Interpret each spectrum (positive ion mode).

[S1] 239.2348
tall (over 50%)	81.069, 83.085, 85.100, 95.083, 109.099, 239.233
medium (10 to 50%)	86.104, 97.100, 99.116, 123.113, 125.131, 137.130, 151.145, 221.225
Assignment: The ion is C16H31O+. Possibly formed in the source. Observed at 10.3 min.
Fragment ions: 239.233 C16H31O+ precursor; 221.225 C16H29+; 151.145 C11H19+; 137.130 C10H17+; 125.131 C9H17+; 109.099 C8H13+; 99.116 C7H15+; 97.100 C7H13+; 95.083 C7H11+; 85.100 C6H13+; 83.085 C6H11+; 81.069 C6H9+

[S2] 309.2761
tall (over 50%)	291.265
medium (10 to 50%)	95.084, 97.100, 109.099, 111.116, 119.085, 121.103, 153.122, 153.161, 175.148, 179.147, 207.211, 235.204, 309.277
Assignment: The ion is C20H37O2+. Observed at 10.7 min.
Fragment ions: 309.277 C20H37O2+ precursor; 291.265 C20H35O+; 235.204 C16H27O+; 207.211 C15H27+; 153.161 C11H21+; 119.085 C9H11+; 111.116 C8H15+; 109.099 C8H13+; 97.100 C7H13+; 95.084 C7H11+

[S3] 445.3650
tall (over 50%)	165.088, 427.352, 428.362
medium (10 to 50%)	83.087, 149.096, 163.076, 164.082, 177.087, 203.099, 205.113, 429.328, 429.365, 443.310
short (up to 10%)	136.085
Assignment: Ion formula probably C29H49O3+. Observed at 11.1 min.
Fragment ions: 429.328 C28H45O3+; 427.352 C29H47O2+; 165.088 C10H13O2+; 149.096 C10H13O+

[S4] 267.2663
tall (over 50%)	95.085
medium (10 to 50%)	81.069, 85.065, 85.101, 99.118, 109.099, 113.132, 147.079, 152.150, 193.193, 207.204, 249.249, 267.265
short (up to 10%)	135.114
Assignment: The ion is C18H35O+. Observed at 11.2 min.
Fragment ions: 267.265 C18H35O+ precursor; 193.193 C14H25+; 135.114 C10H15+; 113.132 C8H17+; 109.099 C8H13+; 95.085 C7H11+; 85.101 C6H13+; 85.065 C5H9O+; 81.069 C6H9+

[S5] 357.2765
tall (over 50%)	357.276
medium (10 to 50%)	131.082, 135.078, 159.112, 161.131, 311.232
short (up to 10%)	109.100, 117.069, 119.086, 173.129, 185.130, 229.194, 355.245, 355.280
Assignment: The ion is C24H37O2+. Observed at 11.3 min.
Fragment ions: 357.276 C24H37O2+ precursor; 311.232 C22H31O+; 229.194 C17H25+; 185.130 C14H17+; 173.129 C13H17+; 161.131 C12H17+; 135.078 C9H11O+; 119.086 C9H11+; 117.069 C9H9+; 109.100 C8H13+

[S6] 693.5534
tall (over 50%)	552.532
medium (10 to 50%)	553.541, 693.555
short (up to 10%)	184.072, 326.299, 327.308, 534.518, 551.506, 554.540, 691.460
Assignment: The ion is C37H78N2O7P+. Class: Organic phosphoric acids and derivatives. Observed at 11.8 min.
Fragment ions: 693.555 C37H78N2O7P+ precursor; 552.532 C35H70NO3+; 534.518 C35H68NO2+; 326.299 C20H40NO2+; 184.072 C5H15NO4P+

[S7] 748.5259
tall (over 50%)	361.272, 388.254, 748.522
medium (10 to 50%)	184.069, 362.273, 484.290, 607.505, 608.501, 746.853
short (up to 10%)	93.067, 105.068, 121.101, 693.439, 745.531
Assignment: The ion is C43H75NO7P+. Class: Glycerophospholipids. Observed at 12.8 min.
Fragment ions: 748.522 C43H75NO7P+ precursor; 607.505 C41H67O3+; 388.254 C20H39NO4P+; 361.272 C23H37O3+; 121.101 C9H13+; 105.068 C8H9+

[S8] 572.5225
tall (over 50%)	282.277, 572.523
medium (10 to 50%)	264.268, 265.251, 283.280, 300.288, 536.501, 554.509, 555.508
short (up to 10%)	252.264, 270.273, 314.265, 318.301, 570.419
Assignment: Likely formula C34H69NO5 ([M+H]+, ion C34H70NO5+). Class: Sphingolipids. Observed at 12.8 min.
Fragment ions: 572.523 C34H70NO5+ precursor; 554.509 C34H68NO4+; 536.501 C34H66NO3+; 314.265 C18H36NO3+; 300.288 C18H38NO2+; 282.277 C18H36NO+; 265.251 C18H33O+; 264.268 C18H34N+; 252.264 C17H34N+

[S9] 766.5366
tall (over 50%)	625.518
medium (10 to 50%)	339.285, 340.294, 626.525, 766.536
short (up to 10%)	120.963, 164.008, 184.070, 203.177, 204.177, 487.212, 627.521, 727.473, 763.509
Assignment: Lipid: PE 38:5 (C43H76NO8P, [M+H]+). Observed at 13.3 min.
Fragment ions: 625.518 C41H69O4+; 339.285 C21H39O3+; 203.177 C15H23+; 184.070 C5H15NO4P+; 164.008 C4H7NO4P+

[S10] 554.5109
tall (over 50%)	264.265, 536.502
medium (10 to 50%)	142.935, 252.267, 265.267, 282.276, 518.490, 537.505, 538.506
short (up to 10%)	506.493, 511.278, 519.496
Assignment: C34H67NO4, [M+H]+: Cer 34:1;O3 or an isomer (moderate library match). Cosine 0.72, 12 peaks. Observed at 13.3 min.
Fragment ions: 536.502 C34H66NO3+; 518.490 C34H64NO2+; 506.493 C33H64NO2+; 282.276 C18H36NO+; 252.267 C17H34N+

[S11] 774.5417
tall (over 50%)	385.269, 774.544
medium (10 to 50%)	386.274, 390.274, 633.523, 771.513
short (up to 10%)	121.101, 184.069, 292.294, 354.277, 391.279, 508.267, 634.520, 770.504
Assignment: The ion is C45H77NO7P+. Class: Glycerophospholipids. Observed at 13.3 min.
Fragment ions: 774.544 C45H77NO7P+ precursor; 633.523 C43H69O3+; 292.294 C20H38N+; 121.101 C9H13+

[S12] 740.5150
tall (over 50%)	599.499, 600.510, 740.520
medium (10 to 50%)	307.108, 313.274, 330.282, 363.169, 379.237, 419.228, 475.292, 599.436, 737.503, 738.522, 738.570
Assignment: PE 36:4, C41H74NO8P, [M+H]+; phosphatidylethanolamine by its class-specific fragments. Observed at 13.4 min.
Fragment ions: 740.520 C41H75NO8P+ precursor; 599.499 C39H67O4+; 599.436 C34H64O6P+

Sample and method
Species: Mus musculus
Mass spectrometer: maXis
Preparation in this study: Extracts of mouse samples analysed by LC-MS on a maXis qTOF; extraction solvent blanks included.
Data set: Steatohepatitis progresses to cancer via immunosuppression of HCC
